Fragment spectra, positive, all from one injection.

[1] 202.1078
S (> 50 %): [86.0600 [C4H8NO+ (C5H8O3 lost)]	99.0439 [C5H7O2+ (C4H9NO2 lost)]]
M (15–50 %): [71.0494 [C4H7O+ (C5H9NO3 lost)]	85.0284 [C4H5O2+ (C5H11NO2 lost)]	87.0440 [C4H7O2+ (C5H9NO2 lost)]	95.0491 [C6H7O+ (C3H9NO3 lost)]	97.0284 [C5H5O2+ (C4H11NO2 lost)]	97.0647 [C6H9O+ (C3H7NO3 lost)]	98.0600 [C5H8NO+ (C4H8O3 lost)]	104.0705 [C4H10NO2+ (C5H6O2 lost)]	109.0648 [C7H9O+ (C2H7NO3 lost)]	121.0647 [C8H9O+ (CH7NO3 lost)]	125.0598 [C7H9O2+ (C2H7NO2 lost)]	128.9507	138.0929	139.0757 [C8H11O2+ (CH5NO2 lost)]	139.9823	141.0548 [C7H9O3+ (C2H7NO lost)]	143.0704 [C7H11O3+ (C2H5NO lost)]	146.9613	149.0596 [C9H9O2+ (2 H2O + NH3 lost)]	155.0702 [C8H11O3+ (CH5NO lost)]	156.1384	166.0883	167.0700 [C9H11O3+ (H2O + NH3 lost)]	184.0965 [C9H14NO3+ (H2O lost)]	184.1360	185.0833]
Best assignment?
Composition C9H16NO4+; not identified further. Confidence 1.00. Retention time: 35 s.

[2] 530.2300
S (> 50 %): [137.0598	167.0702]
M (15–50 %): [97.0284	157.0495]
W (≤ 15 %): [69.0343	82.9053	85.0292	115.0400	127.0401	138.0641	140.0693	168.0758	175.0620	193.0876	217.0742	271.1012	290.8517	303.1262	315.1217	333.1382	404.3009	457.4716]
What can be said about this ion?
Not annotated. Retention time: 40 s.

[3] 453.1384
S (> 50 %): [123.0440 [C7H7O2+]	139.0390 [C7H7O3+]]
M (15–50 %): [165.0546 [C9H9O3+]	291.0903]
W (≤ 15 %): [69.0342	85.0290 [C4H5O2+]	97.0294	116.0717	127.0098	127.0399 [C6H7O3+]	137.0609 [C8H9O2+]	140.0441	147.0453 [C9H7O2+]	163.0407	169.0516	181.0520	188.0735	207.0676	273.0792	292.0916	337.9147]
Which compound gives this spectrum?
C21H25O11+; most likely C21H24O11 as [M+H]+. No structure assigned. Class: Flavonoids. Confidence 0.98. Retention time: 45 s.
Structure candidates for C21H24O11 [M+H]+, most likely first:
  Catechin 7-O-glucopyranoside, OCC1OC(Oc2cc(O)c3c(c2)OC(c2ccc(O)c(O)c2)C(O)C3)C(O)C(O)C1O 0.50
  Catechin-5-O-glucoside, OCC1OC(Oc2cc(O)cc3c2CC(O)C(c2ccc(O)c(O)c2)O3)C(O)C(O)C1O 0.17
  Catechin 4'-O-glucopyranoside, OCC1OC(Oc2ccc(C3Oc4cc(O)cc(O)c4CC3O)cc2O)C(O)C(O)C1O 0.07
  Catechin 3'-glucoside, OCC1OC(Oc2cc(C3Oc4cc(O)cc(O)c4CC3O)ccc2O)C(O)C(O)C1O 0.05
  other 0.21

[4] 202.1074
S (> 50 %): [125.0597 [C7H9O2+ (C2H7NO2 lost)]	141.0910 [C8H13O2+ (CH3NO2 lost)]	185.0809 [C9H13O4+ (NH3 lost)]]
M (15–50 %): [81.0699 [C6H9+ (C3H7NO4 lost)]	109.0647 [C7H9O+ (C2H7NO3 lost)]	121.0648 [C8H9O+ (CH7NO3 lost)]	139.0754 [C8H11O2+ (CH5NO2 lost)]	149.0597 [C9H9O2+ (2 H2O + NH3 lost)]	167.0702 [C9H11O3+ (H2O + NH3 lost)]	169.0858	187.0966]
W (≤ 15 %): [86.0600	95.0853 [C7H11+ (C2H5NO4 lost)]	97.0647 [C6H9O+ (C3H7NO3 lost)]	99.0438 [C5H7O2+ (C4H9NO2 lost)]	99.0803 [C6H11O+ (C3H5NO3 lost)]	111.0440 [C6H7O2+ (C3H9NO2 lost)]	111.0803 [C7H11O+ (C2H5NO3 lost)]	123.0803	126.0630	127.0753 [C7H11O2+ (C2H5NO2 lost)]	128.9522	139.9824	146.9616	148.9770	151.0753	186.0843	202.1109]
What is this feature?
Composition C9H16NO4+; not identified further. Confidence 0.98. Retention time: 46 s.

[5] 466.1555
S (> 50 %): [87.0441 [C4H7O2+]	97.0284 [C5H5O2+]	115.0390 [C5H7O3+]	133.0498 [C5H9O4+]	155.0338 [C7H7O4+]]
M (15–50 %): [69.0342 [C4H5O+]	85.0290 [C4H5O2+]	150.0781]
W (≤ 15 %): [57.0342 [C3H5O+]	116.0429	127.0401 [C6H7O3+]	135.0463	137.0247	145.0508	156.0388	181.0517	183.1008 [C10H15O3+]	227.0243]
Which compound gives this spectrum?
C18H28NO13+; most likely C18H24O13 as [M+NH4]+. No structure assigned. Confidence 0.99. Retention time: 49 s.
Structure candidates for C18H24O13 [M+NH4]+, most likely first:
  O=C(OC1OC(COC2OCC(O)(CO)C2O)C(O)C(O)C1O)c1ccc(O)c(O)c1 0.13
  O=C(O)c1ccc(O)c(OC2OC(COC3OCC(O)(CO)C3O)C(O)C(O)C2O)c1 (in silico) 0.04
  O=C(O)c1ccc(OC2OC(COC3OCC(O)(CO)C3O)C(O)C(O)C2O)c(O)c1 (in silico) 0.04
  other 0.79

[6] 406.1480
S (> 50 %): [151.0388 [C8H7O3+]	303.0848 [C16H15O6+ (C4H9NO2 lost)]]
M (15–50 %): [104.0704 [C4H10NO2+]	123.0440 [C7H7O2+]]
W (≤ 15 %): [60.9333	86.0658	87.0447 [C4H7O2+]	137.0602	139.0406	147.0450 [C9H7O2+]	152.0441	155.0714 [C8H11O3+]	163.0408	165.0561	173.0612	181.0514	183.1006 [C10H15O3+]	193.0517	217.0758	227.0598	243.0898	245.0719	256.1227	304.0603	304.0934]
Best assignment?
C20H24NO8+; most likely C20H23NO8 as [M+H]+. No structure assigned. Class: Flavonoids. Confidence 0.93. Retention time: 54 s.
Structure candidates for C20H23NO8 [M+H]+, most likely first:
  O=C(O)CCCNCc1c(O)cc(O)c2c1OC(c1ccc(O)c(O)c1)C(O)C2 (in silico) 0.20
  other 0.80

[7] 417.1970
S (> 50 %): [60.0447 [C2H6NO+]	120.0655 [C4H10NO3+]	171.0762 [C7H11N2O3+]	183.1154 [C14H15+]	189.0868 [C7H13N2O4+]	207.0976 [C7H15N2O5+]]
M (15–50 %): [72.0809 [C4H10N+]	74.0607 [C3H8NO+]	130.0514	381.1759 [C17H25N4O6+ (2 H2O lost)]]
W (≤ 15 %): [56.0501 [C3H6N+]	75.0642	84.0449 [C4H6NO+]	85.0290	102.0557 [C4H8NO2+]	121.0699	130.0879	143.0821 [C6H11N2O2+]	172.0818	190.0918	208.1026	211.1087 [C10H15N2O3+]	249.8044	298.1436	363.1691 [C17H23N4O5+ (3 H2O lost)]	382.1888]
Which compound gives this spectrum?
C17H29N4O8+; most likely C17H28N4O8 as [M+H]+. No structure assigned. Class: Polypeptides. Confidence 0.99. Retention time: 54 s.

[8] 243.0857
S (> 50 %): [140.0468	155.0701 [C8H11O3+ (C3H4O3 lost)]	181.0492 [C9H9O4+ (C2H6O2 lost)]]
M (15–50 %): [123.0439 [C7H7O2+ (C4H8O4 lost)]	137.0598 [C8H9O2+ (C3H6O4 lost)]	165.0545 [C9H9O3+ (C2H6O3 lost)]	193.0496 [C10H9O4+ (CH6O2 lost)]	199.0641	207.0650 [C11H11O4+ (2 H2O lost)]	217.0745	225.0755 [C11H13O5+ (H2O lost)]	226.1546]
W (≤ 15 %): [61.0287 [C2H5O2+ (C9H10O4 lost)]	70.0653	95.0490 [C6H7O+ (C5H8O5 lost)]	109.0646 [C7H9O+ (C4H6O5 lost)]	133.0283 [C8H5O2+ (C3H10O4 lost)]	152.0813	156.0736	173.0812 [C8H13O4+ (C3H2O2 lost)]	179.0701 [C10H11O3+ (CH2O2 + H2O lost)]	180.0415	180.1129	182.0558	195.0654 [C10H11O4+ (CH4O2 lost)]	197.0812 [C10H13O4+ (CH2O2 lost)]	227.0919	243.0857 [C11H15O6+ (precursor)]]
What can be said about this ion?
C11H15O6+; most likely C11H14O6 as [M+H]+. No structure assigned. Class: Organooxygen compounds. Confidence 0.96. Retention time: 55 s.
Structure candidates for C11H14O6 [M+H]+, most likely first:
  2,3-dihydroxy-1-(4-hydroxy-3,5-dimethoxyphenyl)propan-1-one, COc1cc(C(=O)C(O)CO)cc(OC)c1O 0.48
  methyl 2-hydroxy-2-(4-hydroxy-3,5-dimethoxyphenyl)acetate, COC(=O)C(O)c1cc(OC)c(O)c(OC)c1 0.04
  other 0.48

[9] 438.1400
S (> 50 %): [123.0440 [C7H7O2+]	289.0697 [C15H13O6+ (C5H11NO4 lost)]]
M (15–50 %): [139.0390 [C7H7O3+]	163.0388 [C9H7O3+]	290.0779]
W (≤ 15 %): [85.0289	95.9995	97.0288	115.0400	127.0404	151.0405	155.0347 [C7H7O4+]	159.0460	177.0563	187.0408	195.0654	217.0877	243.0668 [C14H11O4+ (C6H13NO6 lost)]	271.0628	289.0397	350.1284]
Identity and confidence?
C20H24NO10+; most likely C20H20O10 as [M+NH4]+. No structure assigned. Confidence 0.96. Retention time: 59 s.

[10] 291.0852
S (> 50 %): [123.0440 [C7H7O2+ (C8H8O4 lost)]	139.0390 [C7H7O3+ (C8H8O3 lost)]]
M (15–50 %): [147.0439 [C9H7O2+ (C6H8O4 lost)]	165.0545 [C9H9O3+ (C6H6O3 lost)]]
W (≤ 15 %): [119.0491 [C8H7O+ (C7H8O5 lost)]	124.0472	140.0423	151.0389 [C8H7O3+ (C7H8O3 lost)]	161.0595 [C10H9O2+ (C5H6O4 lost)]	169.0492 [C8H9O4+ (C7H6O2 lost)]	179.0700 [C10H11O3+ (C5H4O3 lost)]	207.0650 [C11H11O4+ (C4H4O2 lost)]	291.0850 [C15H15O6+ (precursor)]]
What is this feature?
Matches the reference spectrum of epicatechin. Formula C15H14O6, ion [M+H]+, structure C1(O)Cc2c(O)cc(O)cc2OC1c1ccc(O)c(O)c1. Ambiguous: 3`,4,4`,5,7-Pentahydroxyflavan (Oc1cc(O)c2c(c1)OC(c1ccc(O)c(O)c1)CC2O) fits too. (Flavonoids). Retention time: 62 s.

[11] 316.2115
S (> 50 %): [216.1229 [C10H18NO4+ (C6H12O lost)]	316.2107 [C16H30NO5+ (precursor)]]
M (15–50 %): [58.0655 [C3H8N+]	159.0651 [C7H11O4+ (C9H19NO lost)]	176.0916 [C7H14NO4+ (C9H16O lost)]]
W (≤ 15 %): [70.0659 [C4H8N+]	81.0705	84.0813 [C5H10N+]	85.0655 [C5H9O+]	86.0970 [C5H12N+]	87.0440 [C4H7O2+]	99.0449 [C5H7O2+]	115.0398	116.0716	123.0452 [C7H7O2+ (C9H23NO3 lost)]	123.0807	123.1181	139.0390 [C7H7O3+ (C9H23NO2 lost)]	155.0715	165.0550	167.0346 [C8H7O4+ (C8H23NO lost)]	179.0706	217.1296	239.1524	259.1188	265.1096	283.1195	299.1053]
Identity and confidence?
C16H30NO5+; most likely C16H29NO5 as [M+H]+. No structure assigned. Confidence 0.91. Retention time: 69 s.
Structure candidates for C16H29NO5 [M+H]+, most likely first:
  COC(=O)CCC(=O)OCCN1C(C)(C)CC(O)CC1(C)C 0.38
  C=C(CC(=O)OC)OOCCN1C(C)(C)CC(O)CC1(C)C 0.23
  COC(=O)CCC(=O)OCCN1C(C)(C)CCC(O)C1(C)C 0.04
  other 0.35

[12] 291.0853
S (> 50 %): [123.0440 [C7H7O2+ (C8H8O4 lost)]	139.0389 [C7H7O3+ (C8H8O3 lost)]]
M (15–50 %): [147.0440 [C9H7O2+ (C6H8O4 lost)]	165.0545 [C9H9O3+ (C6H6O3 lost)]]
W (≤ 15 %): [95.0490 [C6H7O+ (C9H8O5 lost)]	119.0491 [C8H7O+ (C7H8O5 lost)]	124.0473	140.0423	148.0473	151.0387 [C8H7O3+ (C7H8O3 lost)]	161.0594 [C10H9O2+ (C5H6O4 lost)]	179.0701 [C10H11O3+ (C5H4O3 lost)]	207.0650 [C11H11O4+ (C4H4O2 lost)]	291.0850 [C15H15O6+ (precursor)]]
Best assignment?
[M+H]+ of epicatechin (C15H14O6); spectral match. Oc1cc(O)c2c(c1)OC(c1ccc(O)c(O)c1)C(O)C2 Alternative with the same formula: 3`,4,4`,5,7-Pentahydroxyflavan (Oc1cc(O)c2c(c1)OC(c1ccc(O)c(O)c1)CC2O). (Phenylpropanoids and polyketides > Flavonoids). Retention time: 83 s.

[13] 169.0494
S (> 50 %): [141.0546 [C7H9O3+ (CO lost)]	169.0493 [C8H9O4+ (precursor)]]
M (15–50 %): [109.0283 [C6H5O2+ (C2H4O2 lost)]	126.0311]
W (≤ 15 %): [81.0335 [C5H5O+ (C3H4O3 lost)]	98.0361	109.0647	110.0316	111.0074 [C5H3O3+ (C3H6O lost)]	111.0439 [C6H7O2+ (C2H2O2 lost)]	123.0803	142.0579	151.0751	154.0259	155.0336]
What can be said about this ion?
Composition C8H9O4+; not identified further. Confidence 1.00. Retention time: 83 s.

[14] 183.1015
S (> 50 %): [99.0439 [C5H7O2+ (C5H8O lost)]	123.0803	125.0596 [C7H9O2+ (C3H6O lost)]	137.0961 [C9H13O+ (CH2O2 lost)]	165.0908 [C10H13O2+ (H2O lost)]	183.1014 [C10H15O3+ (precursor)]]
M (15–50 %): [71.0493 [C4H7O+ (C6H8O2 lost)]	93.0697 [C7H9+ (C3H6O3 lost)]	95.0854 [C7H11+ (C3H4O3 lost)]	97.0647 [C6H9O+ (C4H6O2 lost)]	113.9636	119.0855 [C9H11+ (CH2O2 + H2O lost)]	127.0752 [C7H11O2+ (C3H4O lost)]	147.0803 [C10H11O+ (2 H2O lost)]	155.1064 [C9H15O2+ (CO lost)]]
W (≤ 15 %): [81.0699 [C6H9+ (C4H6O3 lost)]	95.0490 [C6H7O+ (C4H8O2 lost)]	101.0596 [C5H9O2+ (C5H6O lost)]	109.0646 [C7H9O+ (C3H6O2 lost)]	109.1010 [C8H13+ (C2H2O3 lost)]	124.0837	126.0630	131.9742	138.0997	141.0909 [C8H13O2+ (C2H2O lost)]	141.9586	159.9689	166.0945]
Which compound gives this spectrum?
Composition C10H15O3+; not identified further. Confidence 1.00. Retention time: 84 s.

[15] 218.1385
S (> 50 %): [183.1015 [C10H15O3+ (H2O + NH3 lost)]]
M (15–50 %): [99.0439 [C5H7O2+ (C5H13NO2 lost)]	165.0908 [C10H13O2+ (2 H2O + NH3 lost)]]
W (≤ 15 %): [71.0493	81.0699	93.0697	95.0854	119.0855	123.0803	125.0597 [C7H9O2+ (C3H11NO2 lost)]	127.0752 [C7H11O2+ (C3H9NO2 lost)]	137.0961 [C9H13O+ (CH7NO3 lost)]	139.0753 [C8H11O2+ (C2H9NO2 lost)]	141.0909 [C8H13O2+ (C2H7NO2 lost)]	147.0802	155.1064 [C9H15O2+ (CH5NO2 lost)]	166.0942	167.0701	172.9529	184.1048	194.9434	195.9434]
Which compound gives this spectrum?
C10H20NO4+; most likely C10H16O4 as [M+NH4]+. No structure assigned. Confidence 0.99. Retention time: 86 s.
Structure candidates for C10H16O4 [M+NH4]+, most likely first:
  6,9-dioxo-decanoic acid, CC(=O)CCC(=O)CCCCC(=O)O 0.18
  other 0.82

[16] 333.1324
S (> 50 %): [137.0598 [C8H9O2+ (C10H12O4 lost)]	167.0701 [C9H11O3+ (C9H10O3 lost)]]
W (≤ 15 %): [70.0656	84.0813	95.0492 [C6H7O+]	99.0450	138.0631	161.0608 [C10H9O2+ (C8H12O4 lost)]	168.0734	281.1413	283.1002	288.1023]
Annotation?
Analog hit: Epiafzelechin Trimethyl Ether | COc1ccc(C2Oc3cc(OC)cc(OC)c3CC2O)cc1 | [M+H]+ | delta +15.9949 | +O. 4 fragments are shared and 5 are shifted. Formula C18H20O6, [M+H]+. The link is tentative. Retention time: 90 s.

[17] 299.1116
S (> 50 %): [185.0808 [C9H13O4+ (C5H6O3 lost)]	194.0573	259.0644]
M (15–50 %): [153.0545 [C8H9O3+ (C6H10O4 lost)]	192.0781	195.0617	197.0808 [C10H13O4+ (C4H6O3 lost)]	209.0806 [C11H13O4+ (C3H6O3 lost)]	223.0543	223.0957 [C12H15O4+ (C2H4O3 lost)]	235.0956 [C13H15O4+ (CH2O2 + H2O lost)]	251.0907 [C13H15O5+ (CH4O2 lost)]	268.0696]
W (≤ 15 %): [98.9752	158.9964	161.0120	167.0699 [C9H11O3+ (C5H8O4 lost)]	177.0067	178.0624	182.0573	202.0486	208.0728	220.0729	232.0587	236.0672	263.0908 [C14H15O5+ (2 H2O lost)]	281.1010 [C14H17O6+ (H2O lost)]	281.1352]
Best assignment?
Composition C14H19O7+; not identified further. Confidence 0.98. Retention time: 104 s.

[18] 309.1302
S (> 50 %): [309.1296 [C14H22NaO6+ (precursor)]]
M (15–50 %): [67.0545 [C5H7+]	155.0338 [C7H7O4+ (C7H15NaO2 lost)]]
W (≤ 15 %): [65.0392 [C5H5+]	70.0658	71.0499 [C4H7O+]	83.0499 [C5H7O+]	84.0817	95.0497 [C6H7O+]	97.0289 [C5H5O2+]	99.0451 [C5H7O2+]	107.0863 [C8H11+]	109.0657 [C7H9O+]	111.0442 [C6H7O2+ (C8H15NaO4 lost)]	116.0716	121.0659 [C8H9O+ (C6H13NaO5 lost)]	123.0810	135.0820	153.0922 [C9H13O2+ (C5H9NaO4 lost)]	165.0923	179.0362	181.0519	211.0759	220.0372	249.1137 [C14H17O4+ (H5NaO2 lost)]	251.0914	286.9249	291.1223 [C14H20NaO5+ (H2O lost)]]
Best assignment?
Composition C14H22NaO6+; not identified further. Another ion of the same compound would help confirm this. Confidence 0.96. Retention time: 108 s.

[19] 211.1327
S (> 50 %): [95.0489 [C6H7O+ (C6H12O2 lost)]	99.0438 [C5H7O2+ (C7H12O lost)]]
M (15–50 %): [109.0646 [C7H9O+ (C5H10O2 lost)]	153.0908 [C9H13O2+ (C3H6O lost)]	169.1220 [C10H17O2+ (C2H2O lost)]]
W (≤ 15 %): [71.0493 [C4H7O+ (C8H12O2 lost)]	93.0697 [C7H9+ (C5H10O3 lost)]	95.0853	96.0522	100.0472	107.0853	109.1011	110.0679	111.0803	133.1010 [C10H13+ (C2H6O3 lost)]	135.0803 [C9H11O+ (C3H8O2 lost)]	151.1115 [C10H15O+ (C2H4O2 lost)]	154.0941	170.1254	175.1115	193.1222	211.1326 [C12H19O3+ (precursor)]]
What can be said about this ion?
Composition C12H19O3+; not identified further. Confidence 1.00. Retention time: 109 s.

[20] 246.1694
S (> 50 %): [95.0490 [C6H7O+ (C6H17NO3 lost)]	99.0439 [C5H7O2+ (C7H17NO2 lost)]	153.0909 [C9H13O2+ (C3H11NO2 lost)]	169.1221 [C10H17O2+ (C2H7NO2 lost)]	211.1327 [C12H19O3+ (H2O + NH3 lost)]]
M (15–50 %): [109.0647 [C7H9O+ (C5H15NO3 lost)]	135.0804 [C9H11O+ (C3H13NO3 lost)]	151.1116 [C10H15O+ (C2H9NO3 lost)]	212.1361]
W (≤ 15 %): [71.0492 [C4H7O+ (C8H17NO3 lost)]	81.0701 [C6H9+ (C6H15NO4 lost)]	93.0697 [C7H9+ (C5H15NO4 lost)]	95.0854 [C7H11+ (C5H13NO4 lost)]	100.0472	107.0854 [C8H11+ (C4H13NO4 lost)]	109.1011 [C8H13+ (C4H11NO4 lost)]	111.0803 [C7H11O+ (C5H13NO3 lost)]	133.1012 [C10H13+ (C2H11NO4 lost)]	152.1151	154.0945	167.1067 [C10H15O2+ (C2H9NO2 lost)]	170.1254	175.1117 [C12H15O+ (H9NO3 lost)]	186.1486 [C10H20NO2+ (C2H4O2 lost)]	193.1225 [C12H17O2+ (2 H2O + NH3 lost)]	211.1027	229.1427 [C12H21O4+ (NH3 lost)]	246.1694 [C12H24NO4+ (precursor)]]
Which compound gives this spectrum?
Composition C12H24NO4+; not identified further. Confidence 1.00. Retention time: 109 s.

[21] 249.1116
S (> 50 %): [249.1114 [C14H17O4+ (precursor)]]
M (15–50 %): [159.0802 [C11H11O+ (C3H6O3 lost)]	187.0753 [C12H11O2+ (C2H6O2 lost)]]
W (≤ 15 %): [109.0649 [C7H9O+ (C7H8O3 lost)]	129.0699 [C10H9+ (C4H8O4 lost)]	131.0855 [C10H11+ (C4H6O4 lost)]	143.0855 [C11H11+ (C3H6O4 lost)]	145.0651 [C10H9O+ (C4H8O3 lost)]	157.0646 [C11H9O+ (C3H8O3 lost)]	160.0839	161.0981	170.0724	171.0803 [C12H11O+ (C2H6O3 lost)]	173.0600 [C11H9O2+ (C3H8O2 lost)]	188.0793	189.0909 [C12H13O2+ (C2H4O2 lost)]	199.0784	203.0721	203.9382	204.0781	204.1383	205.0497 [C11H9O4+ (C3H8 lost)]	205.0874 [C12H13O3+ (C2H4O lost)]	208.9434	216.0811	221.1170 [C13H17O3+ (CO lost)]	226.9540	231.1009 [C14H15O3+ (H2O lost)]]
Identity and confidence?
Composition C14H17O4+; not identified further. Confidence 1.00. Retention time: 118 s.

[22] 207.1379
S (> 50 %): [149.0960 [C10H13O+ (C3H6O lost)]	207.1378 [C13H19O2+ (precursor)]]
M (15–50 %): [84.9596	107.0854 [C8H11+ (C5H8O2 lost)]	143.9967]
W (≤ 15 %): [69.0336 [C4H5O+ (C9H14O lost)]	71.0493 [C4H7O+ (C9H12O lost)]	93.0698 [C7H9+ (C6H10O2 lost)]	95.0854 [C7H11+ (C6H8O2 lost)]	99.0439 [C5H7O2+ (C8H12 lost)]	102.9701	105.0698 [C8H9+ (C5H10O2 lost)]	109.0647 [C7H9O+ (C6H10O lost)]	119.0855 [C9H11+ (C4H8O2 lost)]	121.0647 [C8H9O+ (C5H10O lost)]	121.1011 [C9H13+ (C4H6O2 lost)]	123.0804	125.9861	131.0855 [C10H11+ (C3H8O2 lost)]	133.1012 [C10H13+ (C3H6O2 lost)]	147.1167 [C11H15+ (C2H4O2 lost)]	149.0598 [C9H9O2+ (C4H10 lost)]	150.0993	151.1117 [C10H15O+ (C3H4O lost)]	161.0959 [C11H13O+ (C2H6O lost)]	165.1271 [C11H17O+ (C2H2O lost)]	177.0546	184.9690]
Annotation?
Composition C13H19O2+; not identified further. Confidence 1.00. Retention time: 118 s.

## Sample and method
Species: Homo sapiens
Mass spectrometer: Q Exactive
Preparation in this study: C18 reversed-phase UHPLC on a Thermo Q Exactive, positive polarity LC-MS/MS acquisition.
Method: C18 RP-UHPLC, positive mode, Q Exactive
Material: feces
Project: ONR HumanStudy
